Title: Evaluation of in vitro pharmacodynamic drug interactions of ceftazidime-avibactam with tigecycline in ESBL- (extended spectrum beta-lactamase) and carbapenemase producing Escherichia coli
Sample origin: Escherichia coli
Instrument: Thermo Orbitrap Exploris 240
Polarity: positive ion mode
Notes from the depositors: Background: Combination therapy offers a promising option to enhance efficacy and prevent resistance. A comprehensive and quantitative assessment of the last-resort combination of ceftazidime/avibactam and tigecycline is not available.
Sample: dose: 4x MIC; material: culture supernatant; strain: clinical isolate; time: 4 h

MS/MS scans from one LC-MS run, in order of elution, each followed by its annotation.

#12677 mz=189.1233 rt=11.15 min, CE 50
strong (>30%): 86.0600 [C4H8NO+ (C4H9NO2 lost)] 86.0964 [C5H12N+ (C3H5NO3 lost)]
medium (5-30%): 44.0495 [C2H6N+ (C6H11NO3 lost)] 68.0493 [C4H6N+ (C4H11NO3 lost)] 72.0809 [C4H10N+ (C4H7NO3 lost)] 84.0810 [C5H10N+ (C3H7NO3 lost)]
Annotation: The ion is C8H17N2O3+. Possibly formed in the source. Confidence 1.00.

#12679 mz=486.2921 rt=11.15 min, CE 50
strong (>30%): 70.0651 [C4H8N+]
medium (5-30%): 84.0444 [C4H6NO+] 84.0807 [C5H10N+] 86.0963 [C5H12N+] 89.0841 129.1025 [C6H13N2O+] 130.0865 [C6H12NO2+] 130.1057 147.1134 [C6H15N2O2+] 181.0969 [C9H13N2O2+] 468.2796
weak (<5%): 76.9458 199.1091 202.9198 209.0941 327.7774
Annotation: C22H40N5O7+; most likely C22H39N5O7 as [M+H]+. No structure assigned. Confidence 0.96.

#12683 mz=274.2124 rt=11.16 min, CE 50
strong (>30%): 72.0808 [C4H10N+] 84.0807 [C5H10N+ (C8H18N2O3 lost)] 130.0862 [C6H12NO2+ (C7H16N2O lost)] 175.1443 [C8H19N2O2+ (C5H9NO lost)]
medium (5-30%): 55.0542 [C4H7+] 70.0652 [C4H8N+] 130.1230 [C7H16NO+ (C6H12N2O2 lost)] 274.2142 [C13H28N3O3+ precursor]
weak (<5%): 67.0547 [C5H7+] 67.9352
Annotation: C13H28N3O3+; most likely C13H27N3O3 as [M+H]+. No structure assigned. Confidence 0.97.
Possible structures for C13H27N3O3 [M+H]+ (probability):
  CC(C)C(N)C(=O)NC(CCCCN(C)C)C(=O)O (in silico) 0.19
  something else 0.81

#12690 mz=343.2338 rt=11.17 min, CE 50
strong (>30%): 70.0650 [C4H8N+] 84.0807 [C5H10N+] 127.0865 [C6H11N2O+] 129.1021 [C6H13N2O+]
medium (5-30%): 72.0808 [C4H10N+] 86.0599 [C4H8NO+] 110.0711 [C5H8N3+] 116.0706 [C5H10NO2+] 155.0811 [C7H11N2O2+ (C9H20N2O2 lost)] 189.0875 [C7H13N2O4+ (C9H18N2 lost)]
weak (<5%): 111.0747 138.1284 165.1228 228.1698
Annotation: C16H31N4O4+; most likely C16H30N4O4 as [M+H]+. No structure assigned. Likely class: Carboxylic acids and derivatives. Confidence 0.96.
Possible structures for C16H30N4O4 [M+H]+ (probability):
  Lys-Val-Pro, CC(C)C(NC(=O)C(N)CCCCN)C(=O)N1CCCC1C(=O)O 0.38
  Val-Lys-Pro, CC(C)C(N)C(=O)NC(CCCCN)C(=O)N1CCCC1C(=O)O 0.03
  something else 0.59

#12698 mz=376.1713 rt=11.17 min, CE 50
strong (>30%): 84.0807 [C5H10N+] 86.0965 [C5H12N+]
medium (5-30%): 53.0051 63.9824 70.0287 [C3H4NO+] 84.0443 [C4H6NO+] 85.0844 87.1002 126.9154 129.1028 [C6H13N2O+] 130.0865 [C6H12NO2+] 131.0897 147.1140 192.7747 198.8142 201.1232 [C9H17N2O3+ (C6H9NO5 lost)] 217.0821 [C8H13N2O5+ (C7H13NO3 lost)] 263.0859
Annotation: C15H26N3O8+; most likely C15H25N3O8 as [M+H]+. No structure assigned. Confidence 0.94.
Possible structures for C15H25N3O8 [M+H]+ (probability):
  Leu-Asp-Glu, CC(C)CC(N)C(=O)NC(CC(=O)O)C(=O)NC(CCC(=O)O)C(=O)O 0.13
  Ile-Asp-Glu, CCC(C)C(N)C(=O)NC(CC(=O)O)C(=O)NC(CCC(=O)O)C(=O)O 0.08
  something else 0.79

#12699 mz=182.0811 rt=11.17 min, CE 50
strong (>30%): 91.0543 [C7H7+ benzyl/tropylium] 119.0495 [C8H7O+ (CH5NO2 lost)] 123.0443 [C7H7O2+ (C2H5NO lost)] 136.0759 [C8H10NO+ tyrosine immonium]
medium (5-30%): 79.8955 94.1232 109.0766 147.0440 [C9H7O2+ (H2O + NH3 lost)]
Annotation: Putatively Tyrosine (C9H11NO3, [M+H]+): NC(Cc1ccc(O)cc1)C(=O)O

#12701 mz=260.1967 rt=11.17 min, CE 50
strong (>30%): 84.0808 [C5H10N+ (C7H16N2O3 lost)] 85.0842 86.0963 [C5H12N+ (C7H14N2O3 lost)]
medium (5-30%): 86.0876 87.0996 88.1030 129.1024 [C6H13N2O+ (C6H13NO2 lost)] 130.0865 [C6H12NO2+ (C6H14N2O lost)] 130.1058 131.0900 131.1063 [C7H15O2+ (C5H11N3O lost)] 132.0907 147.1129 [C6H15N2O2+ (C6H11NO lost)] 148.1165 149.1185
weak (<5%): 70.0651 [C4H8N+ (C8H18N2O3 lost)] 132.0801 [C9H10N+ (C3H16N2O3 lost)] 158.0603
Annotation: C12H26N3O3+; most likely C12H25N3O3 as [M+H]+. No structure assigned. Likely class: Carboxylic acids and derivatives. Confidence 0.98.

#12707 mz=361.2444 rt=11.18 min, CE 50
strong (>30%): 84.0807 [C5H10N+] 129.1022 [C6H13N2O+]
medium (5-30%): 56.0494 [C3H6N+] 74.0600 [C3H8NO+] 84.0444 [C4H6NO+] 86.0964 [C5H12N+] 130.0861 [C6H12NO2+] 147.1128 [C6H15N2O2+] 187.1439 [C9H19N2O2+ (C7H14N2O3 lost)]
weak (<5%): 70.0651 101.0710 [C4H9N2O+] 101.1074 142.1228 230.1508 243.1704 248.1598 260.1969
Annotation: C16H33N4O5+; most likely C16H32N4O5 as [M+H]+. No structure assigned. Confidence 1.00.
Possible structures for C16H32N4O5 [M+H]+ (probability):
  Thr-Lys-Leu, CC(C)CC(NC(=O)C(CCCCN)NC(=O)C(N)C(C)O)C(=O)O 0.27
  Thr-Lys-Ile, CCC(C)C(NC(=O)C(CCCCN)NC(=O)C(N)C(C)O)C(=O)O 0.05
  something else 0.68

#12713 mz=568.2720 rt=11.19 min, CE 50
strong (>30%): 70.0650 [C4H8N+] 127.0864 [C6H11N2O+]
medium (5-30%): 86.0600 [C4H8NO+] 155.0808 [C7H11N2O2+] 244.1297 414.1985 [C17H28N5O7+ (C7H10N2O2 lost)]
weak (<5%): 405.1552
Annotation: C24H38N7O9+; most likely C24H37N7O9 as [M+H]+. No structure assigned. Likely class: Polypeptides. Confidence 0.99.
Possible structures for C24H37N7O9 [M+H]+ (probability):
  CC(NC(=O)C1CCCN1C(=O)CNC(=O)C1CC(O)CN1C(=O)C1CCCN1C(=O)CN)C(=O)NCC(=O)O (in silico) 0.18
  something else 0.82

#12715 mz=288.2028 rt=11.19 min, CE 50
strong (>30%): 60.0555 70.0651 [C4H8N+] 71.0685 86.0964 [C5H12N+] 87.0997 176.1219 177.1241 [C7H17N2O3+ (C5H9N3 lost)]
medium (5-30%): 69.0700 [C5H9+] 71.0634 72.0809 [C4H10N+] 88.1031 116.0702 [C5H10NO2+ (C7H16N4O lost)] 117.0743 130.0973 [C5H12N3O+ (C7H14N2O2 lost)] 159.0956 160.0973 [C7H14NO3+ (C5H12N4 lost)] 175.1190 [C6H15N4O2+ (C6H11NO lost)] 273.1816
Annotation: C12H26N5O3+; most likely C12H25N5O3 as [M+H]+. No structure assigned. Confidence 0.99.

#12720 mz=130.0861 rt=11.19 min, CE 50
strong (>30%): 84.0443 [C4H6NO+ (C2H6O lost)]
medium (5-30%): 56.0495 [C3H6N+ (C3H6O2 lost)] 84.0807 [C5H10N+ (CH2O2 lost)] 130.0862 [C6H12NO2+ precursor]
weak (<5%): 41.0385
Annotation: The ion is C6H12NO2+. Possibly formed in the source. Confidence 1.00.

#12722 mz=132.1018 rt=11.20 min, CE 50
strong (>30%): 86.0964 [C5H12N+ (CH2O2 lost)]
medium (5-30%): 44.0494 [C2H6N+ (C4H8O2 lost)] 57.0334 69.0698 [C5H9+ (CH5NO2 lost)] 86.0599
weak (<5%): 41.0385 [C3H5+ (C3H9NO2 lost)] 43.0542 [C3H7+ (C3H7NO2 lost)] 56.0495 58.0288 68.0496 84.0444 132.1024 [C6H14NO2+ precursor]
Annotation: Formula C6H13NO2, ion [M+H]+. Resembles Leucine (CC(C)CC(N)C(=O)O) but not peak for peak; possibly an isomer. The isomer Norleucine (CCCCC(N)C(=O)O) fits about as well.

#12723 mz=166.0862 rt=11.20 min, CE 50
strong (>30%): 120.0807 [C8H10N+ (CH2O2 lost)]
medium (5-30%): 103.0542 [C8H7+ (CH5NO2 lost)]
weak (<5%): 79.0541 [C6H7+ (C3H5NO2 lost)] 93.0699 [C7H9+ (C2H3NO2 lost)] 107.0489 [C7H7O+ (C2H5NO lost)]
Annotation: Neutral formula C9H11NO2 ([M+H]+); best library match Phenylalanine, SMILES NC(Cc1ccccc1)C(=O)O.

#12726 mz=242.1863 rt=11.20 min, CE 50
strong (>30%): 84.0807 [C5H10N+ (C7H14N2O2 lost)] 129.1022 [C6H13N2O+ (C6H11NO lost)]
medium (5-30%): 86.0964 [C5H12N+ (C7H12N2O2 lost)] 225.1601 [C12H21N2O2+ (NH3 lost)]
weak (<5%): 85.0396 112.0761 [C6H10NO+ (C6H14N2O lost)] 113.1077 141.1026 197.1651 [C11H21N2O+ (CH3NO lost)] 242.1867 [C12H24N3O2+ precursor]
Annotation: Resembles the [M+H]+ spectrum of H-Lys-Leu-OH (CC(C)CC(NC(=O)C(N)CCCCN)C(=O)O, m/z 260.1969); the precursor differs by -H2O. Ion formula C12H24N3O2+. Probably water lost: an anhydro form, or an in-source dehydration ion of the same compound; the site is not known. The link is tentative.

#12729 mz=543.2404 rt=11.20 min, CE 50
strong (>30%): 70.0650 [C4H8N+]
medium (5-30%): 86.0600 [C4H8NO+] 102.9742 127.0866 [C6H11N2O+] 171.0763 [C7H11N2O3+] 318.1286 [C12H20N3O7+] 415.1810 [C17H27N4O8+ (C5H8N2O2 lost)]
Annotation: C22H35N6O10+; most likely C22H34N6O10 as [M+H]+. No structure assigned. Confidence 0.94.

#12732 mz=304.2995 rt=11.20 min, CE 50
strong (>30%): 58.0651 [C3H8N+] 91.0542 [C7H7+] 304.2998 [C21H38N+ precursor]
medium (5-30%): 212.2371 [C14H30N+ (C7H8 lost)]
weak (<5%): 128.8642 147.0186
Annotation: [M]+ of C21H38N: Benzododecinium, CCCCCCCCCCCC[N+](C)(C)Cc1ccccc1, or an isomer much like it. Confidence 0.97.
Possible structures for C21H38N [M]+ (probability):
  Benzododecinium, CCCCCCCCCCCC[N+](C)(C)Cc1ccccc1 0.97
  something else 0.03

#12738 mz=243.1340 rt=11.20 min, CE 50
strong (>30%): 84.0807 [C5H10N+ (C6H9NO4 lost)] 86.0964 [C5H12N+ (C6H7NO4 lost)]
medium (5-30%): 70.0651 [C4H8N+ (C7H11NO4 lost)] 84.0445 [C4H6NO+ (C7H13NO3 lost)] 85.0841 98.0602 [C5H8NO+ (C6H11NO3 lost)] 98.0964 [C6H12N+ (C5H7NO4 lost)] 129.1020 [C6H13N2O+ (C5H6O3 lost)] 130.1058 226.1643
weak (<5%): 87.0998 92.9148 110.0968 [C7H12N+ (C4H7NO4 lost)] 126.0561
Annotation: The ion is C11H19N2O4+. Possibly formed in the source. Confidence 0.95.

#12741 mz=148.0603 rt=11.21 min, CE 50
strong (>30%): 84.0443 [C4H6NO+ (CH2O2 + H2O lost)]
medium (5-30%): 56.0495 [C3H6N+ (C2H4O4 lost)] 102.0549 [C4H8NO2+ (CH2O2 lost)] 130.0497 [C5H8NO3+ (H2O lost)]
weak (<5%): 41.0385 85.0283 [C4H5O2+ (CH5NO2 lost)] 148.0605 [C5H10NO4+ precursor]
Annotation: Putatively glutamic acid (C5H9NO4, [M+H]+): NC(CCC(=O)O)C(=O)O

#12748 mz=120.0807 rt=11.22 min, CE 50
strong (>30%): 103.0542 [C8H7+ (NH3 lost)] 120.0807 [C8H10N+ precursor]
medium (5-30%): 56.0493 [C3H6N+ (C5H4 lost)] 74.0601 93.0699 [C7H9+ (HCN lost)]
weak (<5%): 42.0338 77.0385 [C6H5+ (C2H5N lost)] 91.0542 [C7H7+ (CH3N lost)] 95.0491 102.0550 105.0448
Annotation: The ion is C8H10N+. Possibly formed in the source. Confidence 1.00.

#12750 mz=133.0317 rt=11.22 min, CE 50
strong (>30%): 44.9793 [CHS+ (C4H8O2 lost)] 61.0106 [C2H5S+ (C3H4O2 lost)] 87.0263 [C4H7S+ (CH2O2 lost)]
medium (5-30%): 53.0387 [C4H5+ (CH4O2S lost)] 57.0336 [C3H5O+ (C2H4OS lost)] 58.9950 [C2H3S+ (C3H6O2 lost)] 85.0284 [C4H5O2+ (CH4S lost)] 87.0998 105.0003 [C3H5O2S+ (C2H4 lost)] 133.0317 [C5H9O2S+ precursor]
weak (<5%): 41.0387 [C3H5+ (C2H4O2S lost)]
Annotation: The ion is C5H9O2S+. Confidence 1.00.

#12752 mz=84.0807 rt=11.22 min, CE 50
strong (>30%): 56.0494 [C3H6N+ (C2H4 lost)] 84.0807 [C5H10N+ precursor]
medium (5-30%): 41.0385 [C3H5+ (C2H5N lost)]
weak (<5%): 69.0569
Annotation: C5H10N+; most likely C5H9N as [M+H]+. No structure assigned. Confidence 0.90.
Possible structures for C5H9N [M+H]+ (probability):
  Pentanenitrile, CCCCC#N 0.18
  2-Methylbutyronitrile, CCC(C)C#N 0.04
  something else 0.78

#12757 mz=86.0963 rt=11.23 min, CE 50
strong (>30%): 44.0494 [C2H6N+ (C3H6 lost)] 86.0964 [C5H12N+ precursor]
medium (5-30%): 41.0385 [C3H5+ (C2H7N lost)] 43.0542 [C3H7+ (C2H5N lost)] 69.0698 [C5H9+ (NH3 lost)]
weak (<5%): 42.0337 [C2H4N+ (C3H8 lost)] 57.0573 58.0651 69.0335
Annotation: The ion is C5H12N+. Confidence 1.00.

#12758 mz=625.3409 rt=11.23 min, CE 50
strong (>30%): 70.0650 [C4H8N+] 625.3406 [C26H45N10O8+ precursor]
medium (5-30%): 127.0864 [C6H11N2O+] 155.0812 [C7H11N2O2+] 226.1185 [C10H16N3O3+] 255.1454 [C11H19N4O3+] 312.1665 [C13H22N5O4+]
weak (<5%): 112.0866 115.0865 [C5H11N2O+] 116.0703 140.0817 141.1019 158.0921 212.1389 480.2567 608.3188
Annotation: The ion is C26H45N10O8+. Confidence 0.98.

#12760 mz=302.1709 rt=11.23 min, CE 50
strong (>30%): 58.0651 [C3H8N+] 84.0806 [C5H10N+] 110.0965 [C7H12N+ (C6H12N2O5 lost)]
medium (5-30%): 56.0496 [C3H6N+] 67.0637 70.0650 [C4H8N+] 78.0481 82.0647 [C5H8N+] 84.0445 [C4H6NO+] 96.0810 [C6H10N+] 110.0602 [C6H8NO+ (C7H16N2O4 lost)] 112.9582 127.1226 [C7H15N2+ (C6H9NO5 lost)] 130.0865 [C6H12NO2+ (C7H12N2O3 lost)] 155.1184 [C8H15N2O+ (C5H9NO4 lost)] 173.1288 [C8H17N2O2+ (C5H7NO3 lost)] 229.1821 285.1467
Annotation: C13H24N3O5+; most likely C13H23N3O5 as [M+H]+. No structure assigned. Confidence 0.85.

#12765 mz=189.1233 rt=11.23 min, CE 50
strong (>30%): 72.0808 [C4H10N+ (C4H7NO3 lost)] 86.0605 [C4H8NO+ (C4H9NO2 lost)] 86.0965 [C5H12N+ (C3H5NO3 lost)]
medium (5-30%): 44.0494 [C2H6N+ (C6H11NO3 lost)] 60.0446 [C2H6NO+ (C6H11NO2 lost)] 78.9422 84.0445 [C4H6NO+ (C4H11NO2 lost)] 118.0856 [C5H12NO2+ (C3H5NO lost)] 124.9299 130.0506 [C5H8NO3+ (C3H9N lost)]
Annotation: The ion is C8H17N2O3+. Possibly formed in the source. Confidence 1.00.

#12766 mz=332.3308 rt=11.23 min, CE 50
strong (>30%): 58.0651 [C3H8N+] 91.0542 [C7H7+] 332.3303 [C23H42N+ precursor]
medium (5-30%): 84.0809 [C5H10N+] 85.0843 129.1029 240.2691 [C16H34N+ (C7H8 lost)]
weak (<5%): 70.0653 75.1082 86.0964 130.1048 199.2097 207.9381 273.8158
Annotation: The ion is C23H42N+. Confidence 1.00.

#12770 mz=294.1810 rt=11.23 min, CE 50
strong (>30%): 84.0807 [C5H10N+]
medium (5-30%): 56.0495 [C3H6N+] 120.0809 [C8H10N+ (C7H14N2O3 lost)] 129.1025 [C6H13N2O+ (C9H11NO2 lost)]
weak (<5%): 130.0872 140.9836 147.1121 277.1522
Annotation: C15H24N3O3+; most likely C15H23N3O3 as [M+H]+. No structure assigned. Confidence 1.00.
Possible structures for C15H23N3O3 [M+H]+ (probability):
  Lysylphenylalanine, NCCCCC(N)C(=O)NC(Cc1ccccc1)C(=O)O 0.53
  phenylalanyllysine, NCCCCC(NC(=O)C(N)Cc1ccccc1)C(=O)O 0.06
  something else 0.41

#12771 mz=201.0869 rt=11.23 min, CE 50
strong (>30%): 84.0443 [C4H6NO+ (C4H7NO3 lost)] 90.0550 [C3H8NO2+ (C5H5NO2 lost)]
medium (5-30%): 56.0496 [C3H6N+ (C5H7NO4 lost)] 155.0822 [C7H11N2O2+ (CH2O2 lost)]
weak (<5%): 93.9314 178.0294 196.8922
Annotation: The ion is C8H13N2O4+. Likely class: Carboxylic acids and derivatives. Confidence 1.00.
Possible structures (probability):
  2-[[(2S)-5-oxopyrrolidine-2-carbonyl]amino]propanoic acid, CC(NC(=O)C1CCC(=O)N1)C(=O)O as [M+H]+ 0.39
  r-glutamyl alanine, CC(NC(=O)C(N)CCC(=O)O)C(=O)O as [M+H-H2O]+ 0.10
  something else 0.51

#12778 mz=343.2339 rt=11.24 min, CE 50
strong (>30%): 70.0651 [C4H8N+] 84.0807 [C5H10N+] 127.0865 [C6H11N2O+] 129.1022 [C6H13N2O+]
medium (5-30%): 72.0807 [C4H10N+] 86.0600 [C4H8NO+] 110.0712 [C5H8N3+] 111.0748 116.0709 [C5H10NO2+] 155.0817 [C7H11N2O2+ (C9H20N2O2 lost)]
weak (<5%): 68.0494 164.1196 165.1227 183.1490 [C10H19N2O+ (C6H12N2O3 lost)] 189.0878 [C7H13N2O4+ (C9H18N2 lost)] 210.1412 246.1819
Annotation: C16H31N4O4+; most likely C16H30N4O4 as [M+H]+. No structure assigned. Confidence 0.97.
Possible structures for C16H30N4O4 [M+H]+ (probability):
  Lys-Val-Pro, CC(C)C(NC(=O)C(N)CCCCN)C(=O)N1CCCC1C(=O)O 0.38
  Val-Lys-Pro, CC(C)C(N)C(=O)NC(CCCCN)C(=O)N1CCCC1C(=O)O 0.03
  something else 0.59
